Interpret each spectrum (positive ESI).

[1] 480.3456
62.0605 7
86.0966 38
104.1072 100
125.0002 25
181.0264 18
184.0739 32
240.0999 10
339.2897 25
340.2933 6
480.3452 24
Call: C24H51NO6P+; most likely C24H50NO6P as [M+H]+. No structure assigned. Class: Glycerophospholipids. Retention time: 322 s.
Peaks:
62.0605 C2H8NO+
86.0966 C5H12N+
104.1072 C5H14NO+
125.0002 C2H6O4P+
181.0264 C5H10O5P+
184.0739 C5H15NO4P+
240.0999 C8H19NO5P+
339.2897 C21H39O3+
480.3452 C24H51NO6P+ precursor

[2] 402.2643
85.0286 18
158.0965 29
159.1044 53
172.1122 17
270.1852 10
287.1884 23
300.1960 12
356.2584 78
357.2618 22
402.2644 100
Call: C24H36NO4+; most likely C24H35NO4 as [M+H]+. No structure assigned. Retention time: 336 s.
Peaks:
85.0286 C4H5O2+
158.0965 C11H12N+
159.1044 C11H13N+•
172.1122 C12H14N+
270.1852 C18H24NO+
287.1884 C18H25NO2+•
300.1960 C19H26NO2+
356.2584 C23H34NO2+ (CH2O2 lost)
402.2644 C24H36NO4+ precursor

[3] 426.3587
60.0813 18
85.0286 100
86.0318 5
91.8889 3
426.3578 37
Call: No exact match. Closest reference: CAR 16:0 ([M+H]+ 400.3421), shifted by +26.0157 (+C2H2). Ion C25H48NO4+, neutral C25H47NO4. Probably C2H2 more (two carbons and a double bond); the site is not known. The formula is firmer than the structure. Retention time: 345 s.
Peaks:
60.0813 C3H10N+
85.0286 C4H5O2+
426.3578 C25H48NO4+ precursor

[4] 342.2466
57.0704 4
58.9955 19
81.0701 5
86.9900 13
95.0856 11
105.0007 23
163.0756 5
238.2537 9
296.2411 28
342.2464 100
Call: C19H36NO2S+; most likely C19H35NO2S as [M+H]+. No structure assigned. Retention time: 414 s.
Peaks:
57.0704 C4H9+
58.9955 C2H3S+
81.0701 C6H9+
86.9900 C3H3OS+
95.0856 C7H11+
105.0007 C3H5O2S+
163.0756 C10H11O2+
238.2537 C16H32N+
296.2411 C18H34NS+ (CH2O2 lost)
342.2464 C19H36NO2S+ precursor
Chance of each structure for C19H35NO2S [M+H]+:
CCCCCCCCCCCCCCCC1=NC(C(=O)O)CS1 (in silico): 0.15
CCCCCCCC(CCCCCCC)C1=NC(C(=O)O)CS1 (in silico): 0.03
something else: 0.82

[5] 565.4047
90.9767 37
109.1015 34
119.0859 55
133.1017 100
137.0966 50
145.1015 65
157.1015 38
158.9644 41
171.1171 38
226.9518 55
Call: C40H53O2+; most likely C40H52O2 as [M+H]+. No structure assigned. Retention time: 444 s.
Peaks:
109.1015 C8H13+
119.0859 C9H11+
133.1017 C10H13+
137.0966 C9H13O+
145.1015 C11H13+
157.1015 C12H13+
171.1171 C13H15+
Chance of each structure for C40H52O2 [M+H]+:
CC(C#CC1=C(C)CC(O)CC1(C)C)=CC=CC(C)=CC=CC=C(C)C=CC=C(C)C#CC1C(C)=CC(O)CC1(C)C: 0.16
something else: 0.84

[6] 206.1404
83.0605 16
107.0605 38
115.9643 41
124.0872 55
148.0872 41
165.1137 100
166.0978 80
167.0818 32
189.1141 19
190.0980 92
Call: Ion formula C10H16N5+; adduct and structure open. Retention time: 495 s.
Peaks:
83.0605 C4H7N2+
107.0605 C6H7N2+ (C4H9N3 lost)
124.0872 C6H10N3+ (C4H6N2 lost)
148.0872 C8H10N3+ (C2H6N2 lost)
165.1137 C8H13N4+ (C2H3N lost)
189.1141 C10H13N4+ (NH3 lost)

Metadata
Species: Homo sapiens
MS platform: Q Exactive
Study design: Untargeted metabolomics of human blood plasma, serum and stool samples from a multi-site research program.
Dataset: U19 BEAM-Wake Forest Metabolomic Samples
